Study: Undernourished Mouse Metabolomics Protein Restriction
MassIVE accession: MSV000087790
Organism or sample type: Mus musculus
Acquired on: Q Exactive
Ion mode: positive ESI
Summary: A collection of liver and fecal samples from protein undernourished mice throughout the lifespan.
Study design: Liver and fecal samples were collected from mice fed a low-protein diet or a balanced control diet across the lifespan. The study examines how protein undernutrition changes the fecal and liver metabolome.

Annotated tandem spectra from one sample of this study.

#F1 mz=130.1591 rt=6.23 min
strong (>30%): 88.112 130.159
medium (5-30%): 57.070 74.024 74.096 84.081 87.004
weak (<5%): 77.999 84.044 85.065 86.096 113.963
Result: The ion is C8H20N+. Class: Organonitrogen compounds. Confidence 1.00.
Annotated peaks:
  57.070 = C4H9+ (loss of C4H11N)
  74.096 = C4H12N+ (loss of C4H8)
  88.112 = C5H14N+ (loss of C3H6)
  130.159 = C8H20N+ (precursor)

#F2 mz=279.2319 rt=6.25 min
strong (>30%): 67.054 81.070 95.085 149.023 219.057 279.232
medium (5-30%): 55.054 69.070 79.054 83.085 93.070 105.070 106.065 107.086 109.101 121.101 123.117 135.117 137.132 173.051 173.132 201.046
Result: The ion is C18H31O2+. Class: Fatty Acyls. Confidence 1.00.
Annotated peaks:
  55.054 = C4H7+
  67.054 = C5H7+
  69.070 = C5H9+
  79.054 = C6H7+
  81.070 = C6H9+
  83.085 = C6H11+
  93.070 = C7H9+
  95.085 = C7H11+
  105.070 = C8H9+
  107.086 = C8H11+
  109.101 = C8H13+
  121.101 = C9H13+
  123.117 = C9H15+
  135.117 = C10H15+
  137.132 = C10H17+
  279.232 = C18H31O2+ (precursor)

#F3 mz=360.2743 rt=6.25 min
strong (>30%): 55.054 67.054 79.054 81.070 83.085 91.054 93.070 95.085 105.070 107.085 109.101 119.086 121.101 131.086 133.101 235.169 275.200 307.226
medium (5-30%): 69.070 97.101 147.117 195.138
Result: Ion C19H38NO5+, likely [M+NH4]+ of C19H34O5; structure open. Confidence 0.96.
Annotated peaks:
  55.054 = C4H7+
  67.054 = C5H7+
  69.070 = C5H9+
  79.054 = C6H7+
  81.070 = C6H9+
  83.085 = C6H11+
  91.054 = C7H7+
  93.070 = C7H9+
  95.085 = C7H11+
  97.101 = C7H13+
  105.070 = C8H9+
  107.085 = C8H11+
  109.101 = C8H13+
  119.086 = C9H11+
  121.101 = C9H13+
  131.086 = C10H11+
  133.101 = C10H13+
  147.117 = C11H15+
  195.138 = C12H19O2+
  275.200 = C18H27O2+ (loss of CH11NO3)
  307.226 = C19H31O3+ (loss of 2 H2O + NH3)

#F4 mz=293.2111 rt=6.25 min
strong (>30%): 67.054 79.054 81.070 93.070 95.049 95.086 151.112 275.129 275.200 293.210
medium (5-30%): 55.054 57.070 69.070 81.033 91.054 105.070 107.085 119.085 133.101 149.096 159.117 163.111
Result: The ion is C18H29O3+. Class: Fatty Acyls. Confidence 1.00.
Annotated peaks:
  55.054 = C4H7+
  57.070 = C4H9+
  67.054 = C5H7+
  69.070 = C5H9+
  79.054 = C6H7+
  81.033 = C5H5O+
  81.070 = C6H9+
  91.054 = C7H7+
  93.070 = C7H9+
  95.049 = C6H7O+
  95.086 = C7H11+
  105.070 = C8H9+
  107.085 = C8H11+
  119.085 = C9H11+
  133.101 = C10H13+
  149.096 = C10H13O+
  151.112 = C10H15O+
  159.117 = C12H15+
  163.111 = C11H15O+
  275.200 = C18H27O2+ (loss of H2O)
  293.210 = C18H29O3+ (precursor)

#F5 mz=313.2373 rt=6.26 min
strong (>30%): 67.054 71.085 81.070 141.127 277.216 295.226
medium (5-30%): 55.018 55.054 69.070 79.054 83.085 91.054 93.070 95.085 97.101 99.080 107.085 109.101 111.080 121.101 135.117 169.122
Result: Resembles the [M+H-H2O]+ spectrum of FA 18:2;O3 (m/z 311.2217); the precursor differs by +H2. Ion formula C18H33O4+. Likely change: two more hydrogens (a reduced form). The link is tentative.
Annotated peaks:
  55.054 = C4H7+
  67.054 = C5H7+
  69.070 = C5H9+
  71.085 = C5H11+
  79.054 = C6H7+
  81.070 = C6H9+
  83.085 = C6H11+
  91.054 = C7H7+
  93.070 = C7H9+
  95.085 = C7H11+
  97.101 = C7H13+
  99.080 = C6H11O+
  107.085 = C8H11+
  109.101 = C8H13+
  111.080 = C7H11O+
  121.101 = C9H13+
  135.117 = C10H15+
  277.216 = C18H29O2+ (loss of 2 H2O)
  295.226 = C18H31O3+ (loss of H2O)

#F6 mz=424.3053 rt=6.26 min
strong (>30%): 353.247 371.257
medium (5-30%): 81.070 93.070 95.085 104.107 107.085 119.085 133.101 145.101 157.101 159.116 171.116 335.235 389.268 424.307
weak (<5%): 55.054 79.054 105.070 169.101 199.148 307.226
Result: The ion is C24H42NO5+. Class: Steroids and steroid derivatives. Confidence 1.00.
Annotated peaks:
  55.054 = C4H7+
  79.054 = C6H7+
  81.070 = C6H9+
  93.070 = C7H9+
  95.085 = C7H11+
  105.070 = C8H9+
  107.085 = C8H11+
  119.085 = C9H11+
  133.101 = C10H13+
  145.101 = C11H13+
  157.101 = C12H13+
  159.116 = C12H15+
  169.101 = C13H13+
  171.116 = C13H15+
  199.148 = C15H19+
  307.226 = C19H31O3+
  335.235 = C24H31O+ (loss of H11NO4)
  353.247 = C24H33O2+ (loss of H9NO3)
  371.257 = C24H35O3+ (loss of 2 H2O + NH3)
  389.268 = C24H37O4+ (loss of H2O + NH3)
  424.307 = C24H42NO5+ (precursor)

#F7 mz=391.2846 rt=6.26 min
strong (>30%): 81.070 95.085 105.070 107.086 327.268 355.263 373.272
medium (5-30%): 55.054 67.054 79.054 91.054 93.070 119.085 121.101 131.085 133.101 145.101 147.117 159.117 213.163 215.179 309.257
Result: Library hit: cholic acid; C24H40O5; [M+H-H2O]+; C1CC(O)CC2CC(O)C3C(CC(O)C4(C)C(C(C)CCC(=O)O)CCC34)C12C. No standard was run, so an isomer is possible. Compound class: Steroids and steroid derivatives.
Annotated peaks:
  55.054 = C4H7+
  67.054 = C5H7+
  79.054 = C6H7+
  81.070 = C6H9+
  91.054 = C7H7+
  93.070 = C7H9+
  95.085 = C7H11+
  105.070 = C8H9+
  107.086 = C8H11+
  119.085 = C9H11+
  121.101 = C9H13+
  131.085 = C10H11+
  133.101 = C10H13+
  145.101 = C11H13+
  147.117 = C11H15+
  159.117 = C12H15+
  213.163 = C16H21+
  215.179 = C16H23+
  309.257 = C23H33+ (loss of CH6O4)
  355.263 = C24H35O2+ (loss of 2 H2O)
  373.272 = C24H37O3+ (loss of H2O)

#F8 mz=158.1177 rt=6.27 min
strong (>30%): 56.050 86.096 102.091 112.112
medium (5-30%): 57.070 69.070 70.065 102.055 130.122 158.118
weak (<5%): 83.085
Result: Ion C8H16NO2+, likely [M+H]+ of C8H15NO2; structure open. Confidence 0.92.
Annotated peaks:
  56.050 = C3H6N+
  57.070 = C4H9+
  69.070 = C5H9+ (loss of C3H7NO2)
  70.065 = C4H8N+ (loss of C4H8O2)
  86.096 = C5H12N+ (loss of C3H4O2)
  102.055 = C4H8NO2+ (loss of C4H8)
  102.091 = C5H12NO+ (loss of C3H4O)
  112.112 = C7H14N+ (loss of CH2O2)
  130.122 = C7H16NO+ (loss of CO)
  158.118 = C8H16NO2+ (precursor)

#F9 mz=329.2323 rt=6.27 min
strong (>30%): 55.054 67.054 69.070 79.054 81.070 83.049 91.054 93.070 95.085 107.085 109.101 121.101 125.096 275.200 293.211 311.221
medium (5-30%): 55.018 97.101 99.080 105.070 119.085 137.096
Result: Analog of FA 18:2;O; mass difference +31.9898, +O2. Ion C18H33O5+, neutral C18H32O5. Likely change: two more oxygens. The link is tentative.
Annotated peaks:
  55.018 = C3H3O+
  55.054 = C4H7+
  67.054 = C5H7+
  69.070 = C5H9+
  79.054 = C6H7+
  81.070 = C6H9+
  83.049 = C5H7O+
  91.054 = C7H7+
  93.070 = C7H9+
  95.085 = C7H11+
  97.101 = C7H13+
  99.080 = C6H11O+
  105.070 = C8H9+
  107.085 = C8H11+
  109.101 = C8H13+
  119.085 = C9H11+
  121.101 = C9H13+
  125.096 = C8H13O+
  275.200 = C18H27O2+ (loss of 3 H2O)
  293.211 = C18H29O3+ (loss of 2 H2O)
  311.221 = C18H31O4+ (loss of H2O)

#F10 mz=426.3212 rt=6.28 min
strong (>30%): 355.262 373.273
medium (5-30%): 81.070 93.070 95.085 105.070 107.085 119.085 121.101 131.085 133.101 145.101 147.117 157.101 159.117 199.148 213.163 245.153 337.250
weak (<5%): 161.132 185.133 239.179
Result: Neutral formula C24H40O5 ([M+NH4]+); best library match cholic acid, SMILES C12CC(O)CCC1(C)C1CC(O)C3(C)C(C(C)CCC(=O)O)CCC3C1C(O)C2. Compound class: Lipids and lipid-like molecules / Steroids and steroid derivatives.
Annotated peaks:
  81.070 = C6H9+
  93.070 = C7H9+
  95.085 = C7H11+
  105.070 = C8H9+
  107.085 = C8H11+
  119.085 = C9H11+
  121.101 = C9H13+
  131.085 = C10H11+
  133.101 = C10H13+
  145.101 = C11H13+
  147.117 = C11H15+
  157.101 = C12H13+
  159.117 = C12H15+
  161.132 = C12H17+
  185.133 = C14H17+
  199.148 = C15H19+
  213.163 = C16H21+
  355.262 = C24H35O2+ (loss of H9NO3)
  373.273 = C24H37O3+ (loss of 2 H2O + NH3)

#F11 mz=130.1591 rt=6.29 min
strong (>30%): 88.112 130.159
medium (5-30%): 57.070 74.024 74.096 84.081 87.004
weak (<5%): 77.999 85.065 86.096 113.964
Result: The ion is C8H20N+. Class: Organonitrogen compounds. Confidence 1.00.
Annotated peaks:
  57.070 = C4H9+ (loss of C4H11N)
  74.096 = C4H12N+ (loss of C4H8)
  88.112 = C5H14N+ (loss of C3H6)
  130.159 = C8H20N+ (precursor)

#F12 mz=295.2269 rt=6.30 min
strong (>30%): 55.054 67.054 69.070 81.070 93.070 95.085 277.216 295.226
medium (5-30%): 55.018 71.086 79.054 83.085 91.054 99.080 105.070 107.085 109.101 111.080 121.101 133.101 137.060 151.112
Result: The ion is C18H31O3+. Confidence 1.00.
Annotated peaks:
  55.018 = C3H3O+
  55.054 = C4H7+
  67.054 = C5H7+
  69.070 = C5H9+
  71.086 = C5H11+
  79.054 = C6H7+
  81.070 = C6H9+
  83.085 = C6H11+
  91.054 = C7H7+
  93.070 = C7H9+
  95.085 = C7H11+
  99.080 = C6H11O+
  105.070 = C8H9+
  107.085 = C8H11+
  109.101 = C8H13+
  111.080 = C7H11O+
  121.101 = C9H13+
  133.101 = C10H13+
  137.060 = C8H9O2+
  151.112 = C10H15O+
  277.216 = C18H29O2+ (loss of H2O)
  295.226 = C18H31O3+ (precursor)

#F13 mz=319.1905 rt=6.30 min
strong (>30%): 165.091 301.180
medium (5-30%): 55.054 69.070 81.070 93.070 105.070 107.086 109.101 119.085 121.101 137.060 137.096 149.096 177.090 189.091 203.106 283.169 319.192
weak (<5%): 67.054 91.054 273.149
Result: The ion is C19H27O4+. Confidence 1.00.
Annotated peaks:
  55.054 = C4H7+
  67.054 = C5H7+
  69.070 = C5H9+
  81.070 = C6H9+
  91.054 = C7H7+
  93.070 = C7H9+
  105.070 = C8H9+
  107.086 = C8H11+
  109.101 = C8H13+
  119.085 = C9H11+
  121.101 = C9H13+
  137.060 = C8H9O2+
  137.096 = C9H13O+
  149.096 = C10H13O+
  165.091 = C10H13O2+
  177.090 = C11H13O2+
  189.091 = C12H13O2+
  203.106 = C13H15O2+
  273.149 = C17H21O3+ (loss of C2H6O)
  283.169 = C19H23O2+ (loss of 2 H2O)
  301.180 = C19H25O3+ (loss of H2O)
  319.192 = C19H27O4+ (precursor)

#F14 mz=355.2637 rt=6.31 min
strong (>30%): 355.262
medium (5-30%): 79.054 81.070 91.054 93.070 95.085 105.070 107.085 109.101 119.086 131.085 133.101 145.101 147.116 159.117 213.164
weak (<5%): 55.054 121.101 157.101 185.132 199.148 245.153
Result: The ion is C24H35O2+. Class: Steroids and steroid derivatives. Possibly formed in the source. Confidence 1.00.
Annotated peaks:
  55.054 = C4H7+
  79.054 = C6H7+
  81.070 = C6H9+
  91.054 = C7H7+
  93.070 = C7H9+
  95.085 = C7H11+
  105.070 = C8H9+
  107.085 = C8H11+
  109.101 = C8H13+
  119.086 = C9H11+
  121.101 = C9H13+
  131.085 = C10H11+
  133.101 = C10H13+
  145.101 = C11H13+
  147.116 = C11H15+
  157.101 = C12H13+
  159.117 = C12H15+
  185.132 = C14H17+
  199.148 = C15H19+
  213.164 = C16H21+
  245.153 = C16H21O2+
  355.262 = C24H35O2+ (precursor)

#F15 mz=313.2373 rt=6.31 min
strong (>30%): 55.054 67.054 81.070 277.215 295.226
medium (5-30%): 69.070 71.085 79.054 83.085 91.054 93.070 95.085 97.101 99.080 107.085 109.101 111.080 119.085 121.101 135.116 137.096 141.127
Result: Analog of FA 18:3;O; mass difference +18.0106, +H2O. That gives C18H33O4+. Likely change: water added: a hydrated form, or a less dehydrated ion of the same compound. Treat the relationship as a lead only.
Annotated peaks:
  55.054 = C4H7+
  67.054 = C5H7+
  69.070 = C5H9+
  71.085 = C5H11+
  79.054 = C6H7+
  81.070 = C6H9+
  83.085 = C6H11+
  91.054 = C7H7+
  93.070 = C7H9+
  95.085 = C7H11+
  97.101 = C7H13+
  99.080 = C6H11O+
  107.085 = C8H11+
  109.101 = C8H13+
  111.080 = C7H11O+
  119.085 = C9H11+
  121.101 = C9H13+
  135.116 = C10H15+
  137.096 = C9H13O+
  141.127 = C9H17O+
  277.215 = C18H29O2+ (loss of 2 H2O)
  295.226 = C18H31O3+ (loss of H2O)

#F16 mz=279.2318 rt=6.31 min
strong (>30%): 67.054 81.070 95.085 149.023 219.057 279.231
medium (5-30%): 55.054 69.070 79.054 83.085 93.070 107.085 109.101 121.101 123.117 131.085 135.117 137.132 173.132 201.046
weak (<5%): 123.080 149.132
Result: The ion is C18H31O2+. Class: Fatty Acyls. Confidence 1.00.
Annotated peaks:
  55.054 = C4H7+
  67.054 = C5H7+
  69.070 = C5H9+
  79.054 = C6H7+
  81.070 = C6H9+
  83.085 = C6H11+
  93.070 = C7H9+
  95.085 = C7H11+
  107.085 = C8H11+
  109.101 = C8H13+
  121.101 = C9H13+
  123.080 = C8H11O+
  123.117 = C9H15+
  131.085 = C10H11+
  135.117 = C10H15+
  137.132 = C10H17+
  149.132 = C11H17+
  279.231 = C18H31O2+ (precursor)

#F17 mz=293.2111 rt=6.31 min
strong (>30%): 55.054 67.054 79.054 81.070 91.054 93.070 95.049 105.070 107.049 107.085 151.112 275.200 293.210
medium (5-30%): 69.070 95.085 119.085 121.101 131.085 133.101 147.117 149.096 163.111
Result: The ion is C18H29O3+. Class: Fatty Acyls. Confidence 1.00.
Annotated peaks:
  55.054 = C4H7+
  67.054 = C5H7+
  69.070 = C5H9+
  79.054 = C6H7+
  81.070 = C6H9+
  91.054 = C7H7+
  93.070 = C7H9+
  95.049 = C6H7O+
  95.085 = C7H11+
  105.070 = C8H9+
  107.049 = C7H7O+
  107.085 = C8H11+
  119.085 = C9H11+
  121.101 = C9H13+
  131.085 = C10H11+
  133.101 = C10H13+
  147.117 = C11H15+
  149.096 = C10H13O+
  151.112 = C10H15O+
  163.111 = C11H15O+
  275.200 = C18H27O2+ (loss of H2O)
  293.210 = C18H29O3+ (precursor)

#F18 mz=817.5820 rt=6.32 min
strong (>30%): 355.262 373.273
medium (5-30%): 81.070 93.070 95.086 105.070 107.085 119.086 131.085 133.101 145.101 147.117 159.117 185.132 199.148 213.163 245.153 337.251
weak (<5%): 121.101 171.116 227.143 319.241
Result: The ion is C48H81O10+. Class: Steroids and steroid derivatives. Confidence 1.00.
Annotated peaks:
  81.070 = C6H9+
  93.070 = C7H9+
  95.086 = C7H11+
  105.070 = C8H9+
  107.085 = C8H11+
  119.086 = C9H11+
  121.101 = C9H13+
  131.085 = C10H11+
  133.101 = C10H13+
  145.101 = C11H13+
  147.117 = C11H15+
  159.117 = C12H15+
  171.116 = C13H15+
  185.132 = C14H17+
  199.148 = C15H19+
  213.163 = C16H21+
  227.143 = C16H19O+
  245.153 = C16H21O2+
  319.241 = C24H31+
  337.251 = C24H33O+
  355.262 = C24H35O2+
  373.273 = C24H37O3+
Structure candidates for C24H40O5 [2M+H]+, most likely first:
  Muricholic acid, CC(CCC(=O)O)C1CCC2C3C(O)C(O)C4CC(O)CCC4(C)C3CCC12C: 0.30
  3a,4b,7a-trihydroxy-5b-cholanoic acid, CC(CCC(=O)O)C1CCC2C3C(O)CC4C(O)C(O)CCC4(C)C3CCC12C: 0.03
  not listed: 0.67

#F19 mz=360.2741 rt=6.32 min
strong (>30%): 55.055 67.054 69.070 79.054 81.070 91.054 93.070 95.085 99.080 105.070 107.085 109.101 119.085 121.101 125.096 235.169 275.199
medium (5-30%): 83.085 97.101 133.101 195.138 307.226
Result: Ion C19H38NO5+, likely [M+NH4]+ of C19H34O5; structure open. Confidence 0.96.
Annotated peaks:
  55.055 = C4H7+
  67.054 = C5H7+
  69.070 = C5H9+
  79.054 = C6H7+
  81.070 = C6H9+
  83.085 = C6H11+
  91.054 = C7H7+
  93.070 = C7H9+
  95.085 = C7H11+
  97.101 = C7H13+
  99.080 = C6H11O+
  105.070 = C8H9+
  107.085 = C8H11+
  109.101 = C8H13+
  119.085 = C9H11+
  121.101 = C9H13+
  125.096 = C8H13O+
  133.101 = C10H13+
  195.138 = C12H19O2+
  275.199 = C18H27O2+ (loss of CH11NO3)
  307.226 = C19H31O3+ (loss of 2 H2O + NH3)

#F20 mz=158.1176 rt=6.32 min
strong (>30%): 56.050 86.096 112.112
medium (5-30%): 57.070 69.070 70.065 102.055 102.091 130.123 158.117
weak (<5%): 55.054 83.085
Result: Ion C8H16NO2+, likely [M+H]+ of C8H15NO2; structure open. Confidence 0.87.
Annotated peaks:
  56.050 = C3H6N+
  57.070 = C4H9+
  69.070 = C5H9+ (loss of C3H7NO2)
  70.065 = C4H8N+ (loss of C4H8O2)
  86.096 = C5H12N+ (loss of C3H4O2)
  102.055 = C4H8NO2+ (loss of C4H8)
  102.091 = C5H12NO+ (loss of C3H4O)
  112.112 = C7H14N+ (loss of CH2O2)
  130.123 = C7H16NO+ (loss of CO)
  158.117 = C8H16NO2+ (precursor)
Structure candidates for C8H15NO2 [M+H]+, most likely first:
  2-(ethenylamino)-4-methylpentanoic acid, C=CNC(CC(C)C)C(=O)O: 0.13
  2-methyl-4-(2-methylpropyl)-1,3-oxazolidin-5-one, CC(C)CC1NC(C)OC1=O: 0.04
  not listed: 0.83

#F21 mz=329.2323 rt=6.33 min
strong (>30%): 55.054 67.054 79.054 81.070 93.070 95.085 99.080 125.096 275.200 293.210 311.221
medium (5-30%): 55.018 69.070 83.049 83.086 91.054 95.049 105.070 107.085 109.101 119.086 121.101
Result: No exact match. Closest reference: FA 18:2;O ([M+H]+ 297.2424), shifted by +31.9898 (+O2). Ion C18H33O5+, neutral C18H32O5. Suggests two more oxygens. The scaffold is a hypothesis.
Annotated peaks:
  55.018 = C3H3O+
  55.054 = C4H7+
  67.054 = C5H7+
  69.070 = C5H9+
  79.054 = C6H7+
  81.070 = C6H9+
  83.049 = C5H7O+
  83.086 = C6H11+
  91.054 = C7H7+
  93.070 = C7H9+
  95.085 = C7H11+
  99.080 = C6H11O+
  105.070 = C8H9+
  107.085 = C8H11+
  109.101 = C8H13+
  119.086 = C9H11+
  121.101 = C9H13+
  125.096 = C8H13O+
  275.200 = C18H27O2+ (loss of 3 H2O)
  293.210 = C18H29O3+ (loss of 2 H2O)
  311.221 = C18H31O4+ (loss of H2O)

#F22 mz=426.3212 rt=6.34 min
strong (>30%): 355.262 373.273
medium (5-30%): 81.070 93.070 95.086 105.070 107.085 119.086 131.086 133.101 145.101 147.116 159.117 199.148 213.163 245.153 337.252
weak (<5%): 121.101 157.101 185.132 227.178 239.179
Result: Neutral formula C24H40O5 ([M+NH4]+); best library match cholic acid, SMILES CC(CCC(=O)O)C1CCC2C3C(O)CC4CC(O)CCC4(C)C3CC(O)C12C. (Lipids and lipid-like molecules > Steroids and steroid derivatives).
Annotated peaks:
  81.070 = C6H9+
  93.070 = C7H9+
  95.086 = C7H11+
  105.070 = C8H9+
  107.085 = C8H11+
  119.086 = C9H11+
  121.101 = C9H13+
  131.086 = C10H11+
  133.101 = C10H13+
  145.101 = C11H13+
  147.116 = C11H15+
  157.101 = C12H13+
  159.117 = C12H15+
  185.132 = C14H17+
  199.148 = C15H19+
  213.163 = C16H21+
  337.252 = C24H33O+ (loss of H11NO4)
  355.262 = C24H35O2+ (loss of H9NO3)
  373.273 = C24H37O3+ (loss of 2 H2O + NH3)

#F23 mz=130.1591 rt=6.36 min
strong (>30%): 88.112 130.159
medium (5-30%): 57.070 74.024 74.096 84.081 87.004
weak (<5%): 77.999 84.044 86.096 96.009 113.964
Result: The ion is C8H20N+. Class: Organonitrogen compounds. Confidence 1.00.
Annotated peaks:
  57.070 = C4H9+ (loss of C4H11N)
  74.096 = C4H12N+ (loss of C4H8)
  86.096 = C5H12N+ (loss of C3H8)
  88.112 = C5H14N+ (loss of C3H6)
  130.159 = C8H20N+ (precursor)

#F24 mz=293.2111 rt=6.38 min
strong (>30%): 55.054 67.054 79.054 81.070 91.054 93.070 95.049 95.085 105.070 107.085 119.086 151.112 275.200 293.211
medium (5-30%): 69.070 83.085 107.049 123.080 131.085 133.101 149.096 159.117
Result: The ion is C18H29O3+. Confidence 1.00.
Annotated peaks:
  55.054 = C4H7+
  67.054 = C5H7+
  69.070 = C5H9+
  79.054 = C6H7+
  81.070 = C6H9+
  83.085 = C6H11+
  91.054 = C7H7+
  93.070 = C7H9+
  95.049 = C6H7O+
  95.085 = C7H11+
  105.070 = C8H9+
  107.049 = C7H7O+
  107.085 = C8H11+
  119.086 = C9H11+
  123.080 = C8H11O+
  131.085 = C10H11+
  133.101 = C10H13+
  149.096 = C10H13O+
  151.112 = C10H15O+
  159.117 = C12H15+
  275.200 = C18H27O2+ (loss of H2O)
  293.211 = C18H29O3+ (precursor)

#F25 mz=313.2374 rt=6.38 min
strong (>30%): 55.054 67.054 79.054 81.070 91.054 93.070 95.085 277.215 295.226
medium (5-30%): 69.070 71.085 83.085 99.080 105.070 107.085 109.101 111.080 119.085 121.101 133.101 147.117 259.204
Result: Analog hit: FA 18:3;O | [M+H]+ | delta +18.0106 | +H2O. That gives C18H33O4+. Probably water added: a hydrated form, or a less dehydrated ion of the same compound; the site is not known. The formula is firmer than the structure.
Annotated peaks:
  55.054 = C4H7+
  67.054 = C5H7+
  69.070 = C5H9+
  71.085 = C5H11+
  79.054 = C6H7+
  81.070 = C6H9+
  83.085 = C6H11+
  91.054 = C7H7+
  93.070 = C7H9+
  95.085 = C7H11+
  99.080 = C6H11O+
  105.070 = C8H9+
  107.085 = C8H11+
  109.101 = C8H13+
  111.080 = C7H11O+
  119.085 = C9H11+
  121.101 = C9H13+
  133.101 = C10H13+
  147.117 = C11H15+
  277.215 = C18H29O2+ (loss of 2 H2O)
  295.226 = C18H31O3+ (loss of H2O)
